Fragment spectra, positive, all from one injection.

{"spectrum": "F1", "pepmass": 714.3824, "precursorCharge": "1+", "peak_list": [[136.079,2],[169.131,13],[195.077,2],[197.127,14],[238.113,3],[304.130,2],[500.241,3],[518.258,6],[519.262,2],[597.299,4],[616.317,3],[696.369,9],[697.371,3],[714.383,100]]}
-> Fragment formulas: 696.369 C35H50N7O8+, 238.113 C6H16N5O5+, 197.127 C10H17N2O2+, 195.077 C9H11N2O3+. Ion C35H52N7O9+, likely [M+H]+ of C35H51N7O9; structure open. (p = 0.95). Retention 217 s.
Ranked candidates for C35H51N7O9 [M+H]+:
  CC(C)C1NC(=O)C2CCCN2C(=O)C(C(C)C)NC(=O)C2CCCN2C(=O)C(C(C)O)NC(=O)CNC(=O)C(Cc2ccc(O)cc2)NC1=O (in silico), p=21%
  not listed, p=79%

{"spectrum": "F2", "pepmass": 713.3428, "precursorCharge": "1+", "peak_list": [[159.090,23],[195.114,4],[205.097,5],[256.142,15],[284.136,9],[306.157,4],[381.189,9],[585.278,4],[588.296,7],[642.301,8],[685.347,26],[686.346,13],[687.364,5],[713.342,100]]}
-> Main product ions: 685.347 C36H45N8O6+, 642.301 C34H40N7O6+, 256.142 C15H18N3O+, 159.090 C10H11N2+. Ion C37H45N8O7+, likely [M+H]+ of C37H44N8O7; structure open. Class: Carboxylic acids and derivatives. (p = 0.95). Retention 235 s.
Ranked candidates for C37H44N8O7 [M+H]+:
  CC1NC(=O)CNC(=O)CNC(=O)C(Cc2ccccc2)NC(=O)C(Cc2c[nH]c3ccccc23)NC(=O)C2CCCN2C(=O)C2CCCN2C1=O (in silico), p=21%
  not listed, p=79%

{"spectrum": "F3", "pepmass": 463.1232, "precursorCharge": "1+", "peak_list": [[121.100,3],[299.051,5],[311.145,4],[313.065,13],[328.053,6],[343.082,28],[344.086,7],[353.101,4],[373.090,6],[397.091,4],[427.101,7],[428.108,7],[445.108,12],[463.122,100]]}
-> Fragments: 445.108 C22H21O10+, 427.101 C22H19O9+, 343.082 C18H15O7+. Composition C22H23O11+; not identified further. (p = 1.00). Retention 151 s.

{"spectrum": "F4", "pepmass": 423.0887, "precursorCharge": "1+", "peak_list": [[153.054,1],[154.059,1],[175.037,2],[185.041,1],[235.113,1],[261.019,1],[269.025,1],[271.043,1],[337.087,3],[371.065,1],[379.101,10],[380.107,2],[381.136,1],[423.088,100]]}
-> Fragment formulas: 379.101 C16H20NaO9+, 337.087 C14H18NaO8+, 185.041 C6H10NaO5+. Ion C17H20NaO11+, likely [M+Na]+ of C17H20O11; structure open. (p = 0.95). Retention 148 s.
Ranked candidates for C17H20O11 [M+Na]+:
  COC(=O)c1ccccc1OC1OC(COC(=O)CC(=O)O)C(O)C(O)C1O (in silico), p=21%
  not listed, p=79%

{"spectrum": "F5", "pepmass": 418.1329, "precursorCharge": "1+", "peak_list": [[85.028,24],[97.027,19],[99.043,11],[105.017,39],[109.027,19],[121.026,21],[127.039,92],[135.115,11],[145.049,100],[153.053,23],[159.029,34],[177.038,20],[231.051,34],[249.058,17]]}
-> Ion C17H24NO11+, likely [M+NH4]+ of C17H20O11; structure open. (p = 0.97). Retention 149 s.
Ranked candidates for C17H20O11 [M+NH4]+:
  COC(=O)c1ccccc1OC1OC(COC(=O)CC(=O)O)C(O)C(O)C1O (in silico), p=11%
  not listed, p=89%

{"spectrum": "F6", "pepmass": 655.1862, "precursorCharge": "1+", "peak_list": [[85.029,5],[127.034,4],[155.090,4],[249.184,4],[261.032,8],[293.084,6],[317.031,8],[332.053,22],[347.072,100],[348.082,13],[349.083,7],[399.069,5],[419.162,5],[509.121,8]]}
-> Fragments: 349.083 C24H13O3+, 347.072 C17H15O8+, 317.031 C15H9O8+, 293.084 C11H17O9+. Composition C29H35O17+; not identified further. (p = 0.99). Retention 165 s.

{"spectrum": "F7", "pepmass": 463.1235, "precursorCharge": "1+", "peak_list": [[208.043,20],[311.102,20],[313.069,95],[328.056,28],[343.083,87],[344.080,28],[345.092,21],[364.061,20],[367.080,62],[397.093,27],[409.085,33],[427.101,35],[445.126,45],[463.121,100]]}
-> Peaks explained: 427.101 C22H19O9+, 397.093 C21H17O8+, 367.080 C20H15O7+, 343.083 C18H15O7+, 313.069 C17H13O6+. Composition C22H23O11+; not identified further. (p = 0.98). Retention 153 s.

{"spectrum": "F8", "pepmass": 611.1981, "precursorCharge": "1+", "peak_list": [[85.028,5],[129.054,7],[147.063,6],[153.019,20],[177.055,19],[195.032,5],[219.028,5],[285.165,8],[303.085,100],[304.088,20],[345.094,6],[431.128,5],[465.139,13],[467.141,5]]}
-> Neutral losses: C6H10O4 (an anhydro-deoxyhexose) to 465.139. C28H34O15, [M+H]+: Neohesperidin or an isomer (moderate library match). COc1ccc(C2CC(=O)c3c(O)cc(OC4OC(CO)C(O)C(O)C4OC4OC(C)C(O)C(O)C4O)cc3O2)cc1O The isomer 7-[(2-O-alpha-L-Rhamnopyranosyl-beta-D-glucopyranosyl)oxy]-4',5-dihydroxy-3'-methoxyflavanone (COc1cc(C2CC(=O)c3c(O)cc(OC4OC(CO)C(O)C(O)C4OC4OC(C)C(O)C(O)C4O)cc3O2)ccc1O) fits about as well. Retention 131 s.

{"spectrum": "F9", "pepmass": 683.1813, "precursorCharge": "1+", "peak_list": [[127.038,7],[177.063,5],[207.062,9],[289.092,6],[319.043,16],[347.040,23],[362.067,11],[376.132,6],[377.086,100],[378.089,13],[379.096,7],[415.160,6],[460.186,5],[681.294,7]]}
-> Fragments: 377.086 C18H17O9+, 347.040 C16H11O9+. Ion C30H35O18+, likely [M+H]+ of C30H34O18; structure open. (p = 0.93). Retention 179 s.

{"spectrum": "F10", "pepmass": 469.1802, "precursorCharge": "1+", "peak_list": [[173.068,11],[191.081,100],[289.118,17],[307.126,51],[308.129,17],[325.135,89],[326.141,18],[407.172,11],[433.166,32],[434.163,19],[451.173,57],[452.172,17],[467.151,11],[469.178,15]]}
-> Peaks explained: 451.173 C20H20FN10O2+, 434.163 C20H20N9O3+, 433.166 C20H18FN10O+. Formula only (level 4): C20H21FN10O3, [M+H]+. Retention 142 s.

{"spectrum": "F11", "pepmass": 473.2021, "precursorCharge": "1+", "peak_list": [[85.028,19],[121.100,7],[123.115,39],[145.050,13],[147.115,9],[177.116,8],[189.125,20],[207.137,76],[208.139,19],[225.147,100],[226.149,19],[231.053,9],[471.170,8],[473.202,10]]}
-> Peaks explained: 225.147 C13H21O3+, 207.137 C13H19O2+, 189.125 C13H17O+, 147.115 C11H15+, 145.050 C6H9O4+, 85.028 C4H5O2+. Ion C22H33O11+, likely [M+H]+ of C22H32O11; structure open. (p = 0.92). Retention 130 s.

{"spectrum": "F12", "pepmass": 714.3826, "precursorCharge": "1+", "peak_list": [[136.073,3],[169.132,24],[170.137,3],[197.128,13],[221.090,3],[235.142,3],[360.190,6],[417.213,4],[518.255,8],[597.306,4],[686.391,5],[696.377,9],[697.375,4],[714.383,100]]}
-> Fragments: 197.128 C10H17N2O2+, 169.132 C9H17N2O+. Ion C35H52N7O9+, likely [M+H]+ of C35H51N7O9; structure open. (p = 0.94). Retention 216 s.
Ranked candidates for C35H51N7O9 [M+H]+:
  CC(C)C1NC(=O)C2CCCN2C(=O)C(C(C)C)NC(=O)C2CCCN2C(=O)C(C(C)O)NC(=O)CNC(=O)C(Cc2ccc(O)cc2)NC1=O (in silico), p=21%
  not listed, p=79%

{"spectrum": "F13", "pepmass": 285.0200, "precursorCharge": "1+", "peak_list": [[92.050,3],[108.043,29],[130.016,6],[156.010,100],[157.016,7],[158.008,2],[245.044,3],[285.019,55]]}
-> Main product ions: 156.010 C6H6NO2S+, 130.016 C4H5ClN3+, 108.043 C6H6NO+. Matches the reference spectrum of Sulfachloropyridazine. Formula C10H9ClN4O2S, ion [M+H]+, structure N(c1ccc(Cl)nn1)S(=O)(=O)c1ccc(N)cc1. Ambiguous: Sulfaclozine (Nc1ccc(S(=O)(=O)Nc2cncc(Cl)n2)cc1) fits too. Retention 131 s.

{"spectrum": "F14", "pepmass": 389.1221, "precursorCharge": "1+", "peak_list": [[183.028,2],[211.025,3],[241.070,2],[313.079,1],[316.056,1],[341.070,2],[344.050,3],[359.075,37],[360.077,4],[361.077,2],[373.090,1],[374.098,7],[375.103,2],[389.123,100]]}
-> Fragment formulas: 359.075 C18H15O8+, 183.028 C8H7O5+. Ion C20H21O8+, likely [M+H]+ of C20H20O8; structure open. (p = 0.95). Retention 275 s.

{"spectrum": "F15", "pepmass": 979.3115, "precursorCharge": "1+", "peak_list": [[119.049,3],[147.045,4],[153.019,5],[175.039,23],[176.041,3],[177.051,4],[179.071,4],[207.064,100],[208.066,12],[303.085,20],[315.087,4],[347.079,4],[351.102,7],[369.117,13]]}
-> Fragments: 369.117 C17H21O9+, 303.085 C16H15O6+, 207.064 C11H11O4+, 175.039 C10H7O3+. Composition C45H55O24+; not identified further. (p = 0.99). Retention 182 s.

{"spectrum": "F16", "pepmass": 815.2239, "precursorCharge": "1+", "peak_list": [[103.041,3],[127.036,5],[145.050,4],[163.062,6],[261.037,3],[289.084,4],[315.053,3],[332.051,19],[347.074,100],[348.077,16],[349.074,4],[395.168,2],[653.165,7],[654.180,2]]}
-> Assigned ions: 653.165 C29H33O17+, 347.074 C17H15O8+. Ion C35H43O22+, likely [M+H]+ of C35H42O22; structure open. (p = 0.93). Retention 154 s.
Ranked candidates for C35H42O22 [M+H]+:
  COc1cc(-c2oc3c(OC)c(O)cc(O)c3c(=O)c2OC2OC(COC(=O)CC(C)(O)CC(=O)OC3OC(CO)C(O)C(O)C3O)C(O)C(O)C2O)ccc1O, p=16%
  not listed, p=84%

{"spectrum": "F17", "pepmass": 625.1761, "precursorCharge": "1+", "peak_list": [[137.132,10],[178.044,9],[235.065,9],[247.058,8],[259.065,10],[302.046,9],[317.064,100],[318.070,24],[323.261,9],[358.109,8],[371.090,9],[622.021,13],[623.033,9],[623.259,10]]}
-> Main product ions: 317.064 C16H13O7+, 259.065 C7H15O10+, 137.132 C10H17+. Composition C28H33O16+; not identified further. (p = 0.98). Retention 163 s.

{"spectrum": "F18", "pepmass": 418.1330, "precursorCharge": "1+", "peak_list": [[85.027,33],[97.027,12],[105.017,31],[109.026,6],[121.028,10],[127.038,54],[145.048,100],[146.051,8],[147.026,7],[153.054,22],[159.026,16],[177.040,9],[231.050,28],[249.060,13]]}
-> Ion C17H24NO11+, likely [M+NH4]+ of C17H20O11; structure open. (p = 0.98). Retention 148 s.
Ranked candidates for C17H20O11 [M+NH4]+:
  COC(=O)c1ccccc1OC1OC(COC(=O)CC(=O)O)C(O)C(O)C1O (in silico), p=11%
  not listed, p=89%

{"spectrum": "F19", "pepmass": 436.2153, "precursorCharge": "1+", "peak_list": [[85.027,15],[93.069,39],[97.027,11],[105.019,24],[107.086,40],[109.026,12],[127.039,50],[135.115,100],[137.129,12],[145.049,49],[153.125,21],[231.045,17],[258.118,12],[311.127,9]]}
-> Main product ions: 135.115 C10H15+, 127.039 C6H7O3+. Composition C19H34NO10+; not identified further. Class: Prenol lipids. (p = 1.00). Retention 156 s.

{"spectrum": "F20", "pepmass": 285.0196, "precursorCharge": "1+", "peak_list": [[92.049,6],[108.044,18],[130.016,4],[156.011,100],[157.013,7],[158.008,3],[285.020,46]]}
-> Peaks explained: 156.011 C6H6NO2S+, 108.044 C6H6NO+. Best structure, with high confidence: Sulfachloropyridazine, Nc1ccc(S(=O)(=O)Nc2ccc(Cl)nn2)cc1 (C10H9ClN4O2S, [M+H]+). (p = 0.91). Retention 134 s.
Ranked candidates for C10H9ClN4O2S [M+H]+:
  Sulfachloropyridazine, Nc1ccc(S(=O)(=O)Nc2ccc(Cl)nn2)cc1, p=91%
  Sulfaclozine, Nc1ccc(S(=O)(=O)Nc2cncc(Cl)n2)cc1, p=4%
  not listed, p=5%

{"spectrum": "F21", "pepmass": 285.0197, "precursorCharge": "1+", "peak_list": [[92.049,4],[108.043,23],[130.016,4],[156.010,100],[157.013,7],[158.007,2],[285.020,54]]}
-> Assigned ions: 156.010 C6H6NO2S+, 130.016 C4H5ClN3+, 108.043 C6H6NO+. Best structure, with high confidence: Sulfachloropyridazine, Nc1ccc(S(=O)(=O)Nc2ccc(Cl)nn2)cc1 (C10H9ClN4O2S, [M+H]+). (p = 0.91). Retention 133 s.
Ranked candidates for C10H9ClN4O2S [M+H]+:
  Sulfachloropyridazine, Nc1ccc(S(=O)(=O)Nc2ccc(Cl)nn2)cc1, p=91%
  Sulfaclozine, Nc1ccc(S(=O)(=O)Nc2cncc(Cl)n2)cc1, p=4%
  not listed, p=5%

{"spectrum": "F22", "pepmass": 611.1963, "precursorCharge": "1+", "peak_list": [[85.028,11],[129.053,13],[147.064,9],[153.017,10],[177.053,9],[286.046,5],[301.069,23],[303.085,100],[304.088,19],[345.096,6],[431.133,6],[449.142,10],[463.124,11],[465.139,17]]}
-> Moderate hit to Hesperidin, COc1ccc(C2CC(=O)c3c(O)cc(OC4OC(COC5OC(C)C(O)C(O)C5O)C(O)C(O)C4O)cc3O2)cc1O; C28H34O15 as [M+H]+. The formula is firmer than the structure. Ambiguous: Neohesperidin (COc1ccc(C2CC(=O)c3c(O)cc(OC4OC(CO)C(O)C(O)C4OC4OC(C)C(O)C(O)C4O)cc3O2)cc1O) fits too. Retention 168 s.

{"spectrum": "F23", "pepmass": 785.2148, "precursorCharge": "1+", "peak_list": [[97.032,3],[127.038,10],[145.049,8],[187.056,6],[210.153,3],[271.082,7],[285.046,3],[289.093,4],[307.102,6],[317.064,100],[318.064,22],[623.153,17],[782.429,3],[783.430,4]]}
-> Main product ions: 623.153 C28H31O16+, 317.064 C16H13O7+, 127.038 C6H7O3+. Ion C34H41O21+, likely [M+H]+ of C34H40O21; structure open. (p = 0.93). Retention 153 s.

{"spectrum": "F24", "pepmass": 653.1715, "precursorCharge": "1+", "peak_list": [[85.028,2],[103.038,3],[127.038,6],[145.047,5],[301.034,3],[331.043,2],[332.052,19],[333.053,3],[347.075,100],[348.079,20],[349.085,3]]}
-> Main product ions: 347.075 C17H15O8+, 127.038 C6H7O3+, 85.028 C4H5O2+. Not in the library, but it fragments like Spinacetin 3-gentiobioside (COc1cc(-c2oc3cc(O)c(OC)c(O)c3c(=O)c2OC2OC(COC3OC(CO)C(O)C(O)C3O)C(O)C(O)C2O)ccc1O) offset by -18.0106 = -H2O. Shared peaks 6, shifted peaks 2. Ion formula C29H33O17+. Probably water lost: an anhydro form, or an in-source dehydration ion of the same compound; the site is not known. Treat the relationship as a lead only. Retention 176 s.

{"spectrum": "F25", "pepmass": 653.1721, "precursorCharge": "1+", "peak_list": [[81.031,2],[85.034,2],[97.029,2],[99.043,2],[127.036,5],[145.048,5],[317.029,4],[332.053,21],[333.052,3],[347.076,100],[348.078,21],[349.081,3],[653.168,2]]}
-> Fragment formulas: 347.076 C17H15O8+, 145.048 C6H9O4+. Composition C29H33O17+; not identified further. (p = 1.00). Retention 182 s.

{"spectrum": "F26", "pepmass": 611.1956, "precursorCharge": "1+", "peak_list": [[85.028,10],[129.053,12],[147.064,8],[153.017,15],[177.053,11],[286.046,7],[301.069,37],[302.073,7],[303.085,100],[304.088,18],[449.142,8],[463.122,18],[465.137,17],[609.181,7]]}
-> Fragments: 303.085 C16H15O6+, 301.069 C16H13O6+. Formula C28H34O15, ion [M+H]+. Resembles Hesperidin (C1(C)OC(OCC2OC(Oc3cc(O)c4c(c3)OC(c3ccc(OC)c(O)c3)CC4=O)C(O)C(O)C2O)C(O)C(O)C1O) but not peak for peak; possibly an isomer. Alternative with the same formula: Neohesperidin (COc1ccc(C2CC(=O)c3c(O)cc(OC4OC(CO)C(O)C(O)C4OC4OC(C)C(O)C(O)C4O)cc3O2)cc1O). Retention 166 s.

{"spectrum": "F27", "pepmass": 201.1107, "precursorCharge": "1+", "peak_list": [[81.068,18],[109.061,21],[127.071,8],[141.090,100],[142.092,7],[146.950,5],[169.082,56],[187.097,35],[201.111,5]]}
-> Main product ions: 187.097 C9H15O4+, 141.090 C8H13O2+, 81.068 C6H9+. Ion C10H17O4+, likely [M+H]+ of C10H16O4; structure open. (p = 0.99). Retention 273 s.
Ranked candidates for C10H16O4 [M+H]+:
  dimethyl cyclohexanedicarboxylate, COC(=O)C1CCC(C(=O)OC)CC1, p=21%
  dimethyl cyclohexane-1,1-dicarboxylate, COC(=O)C1(C(=O)OC)CCCCC1, p=8%
  dimethyl (1R,2R)-cyclohexane-1,2-dicarboxylate, COC(=O)C1CCCCC1C(=O)OC, p=4%
  dimethyl 3-methylcyclopentane-1,1-dicarboxylate, COC(=O)C1(C(=O)OC)CCC(C)C1, p=4%
  not listed, p=63%

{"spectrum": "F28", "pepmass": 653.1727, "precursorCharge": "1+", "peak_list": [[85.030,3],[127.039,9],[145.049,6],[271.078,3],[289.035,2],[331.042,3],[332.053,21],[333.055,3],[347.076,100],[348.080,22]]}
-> Fragment formulas: 347.076 C17H15O8+, 145.049 C6H9O4+, 127.039 C6H7O3+. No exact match. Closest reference: Spinacetin 3-gentiobioside, COc1cc(-c2oc3cc(O)c(OC)c(O)c3c(=O)c2OC2OC(COC3OC(CO)C(O)C(O)C3O)C(O)C(O)C2O)ccc1O ([M+H]+ 671.1818), shifted by -18.0106 (-H2O). 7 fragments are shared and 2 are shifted. That gives C29H33O17+. Likely change: water lost: an anhydro form, or an in-source dehydration ion of the same compound. Treat the relationship as a lead only. Retention 182 s.

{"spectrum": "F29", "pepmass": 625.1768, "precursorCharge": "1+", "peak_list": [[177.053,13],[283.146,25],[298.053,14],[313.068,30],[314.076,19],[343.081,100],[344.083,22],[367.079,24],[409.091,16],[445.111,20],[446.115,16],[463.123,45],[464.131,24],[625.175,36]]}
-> Fragment formulas: 463.123 C22H23O11+, 343.081 C18H15O7+, 313.068 C17H13O6+, 283.146 C22H19+. Composition C28H33O16+; not identified further. (p = 0.99). Retention 142 s.

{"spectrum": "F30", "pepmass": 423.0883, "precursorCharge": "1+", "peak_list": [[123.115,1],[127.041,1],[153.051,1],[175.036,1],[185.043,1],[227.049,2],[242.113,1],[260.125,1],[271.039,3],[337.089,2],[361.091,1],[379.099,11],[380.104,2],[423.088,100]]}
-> Peaks explained: 379.099 C16H20NaO9+, 361.091 C16H18NaO8+, 271.039 C9H12NaO8+, 175.036 C8H8NaO3+, 153.051 C6H10NaO3+. Ion C17H20NaO11+, likely [M+Na]+ of C17H20O11; structure open. (p = 0.94). Retention 147 s.

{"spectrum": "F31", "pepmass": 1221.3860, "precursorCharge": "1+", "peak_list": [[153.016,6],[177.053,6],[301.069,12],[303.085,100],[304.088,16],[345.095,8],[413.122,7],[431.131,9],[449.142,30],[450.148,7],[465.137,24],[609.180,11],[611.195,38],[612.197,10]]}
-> Peaks explained: 465.137 C22H25O11+, 449.142 C22H25O10+, 431.131 C22H23O9+, 345.095 C18H17O7+, 303.085 C16H15O6+, 301.069 C16H13O6+. Composition C56H69O30+; not identified further. (p = 1.00). Retention 166 s.
Ranked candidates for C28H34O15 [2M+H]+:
  Hesperidin, COc1ccc(C2CC(=O)c3c(O)cc(OC4OC(COC5OC(C)C(O)C(O)C5O)C(O)C(O)C4O)cc3O2)cc1O, p=30%
  Neohesperidin, COc1ccc(C2CC(=O)c3c(O)cc(OC4OC(CO)C(O)C(O)C4OC4OC(C)C(O)C(O)C4O)cc3O2)cc1O, p=15%
  Clematin, COc1cc(C2CC(=O)c3c(O)cc(OC4OC(COC5OC(C)C(O)C(O)C5O)C(O)C(O)C4O)cc3O2)ccc1O, p=4%
  not listed, p=51%

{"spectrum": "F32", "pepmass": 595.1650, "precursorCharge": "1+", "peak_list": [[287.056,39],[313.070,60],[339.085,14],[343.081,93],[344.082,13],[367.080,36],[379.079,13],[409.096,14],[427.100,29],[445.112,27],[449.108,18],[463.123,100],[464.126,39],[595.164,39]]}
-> Peaks explained: 463.123 C22H23O11+, 343.081 C18H15O7+, 313.070 C17H13O6+. Composition C27H31O15+; not identified further. (p = 1.00). Retention 146 s.

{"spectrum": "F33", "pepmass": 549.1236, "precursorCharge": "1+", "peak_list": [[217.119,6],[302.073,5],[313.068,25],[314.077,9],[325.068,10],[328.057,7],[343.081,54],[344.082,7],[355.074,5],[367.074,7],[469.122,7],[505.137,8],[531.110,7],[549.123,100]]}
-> Fragments: 343.081 C18H15O7+, 325.068 C18H13O6+, 313.068 C17H13O6+. Composition C25H25O14+; not identified further. (p = 0.98). Retention 164 s.

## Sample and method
Source: Citrus sinensis
Instrument: maXis 4G
Study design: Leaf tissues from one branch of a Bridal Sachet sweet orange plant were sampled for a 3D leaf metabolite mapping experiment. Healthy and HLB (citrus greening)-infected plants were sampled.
Extract: ethanol (100%)
Material: leaf
Data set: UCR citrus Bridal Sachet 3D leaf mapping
Tags: citrus, orange, HLB, greening, leaf
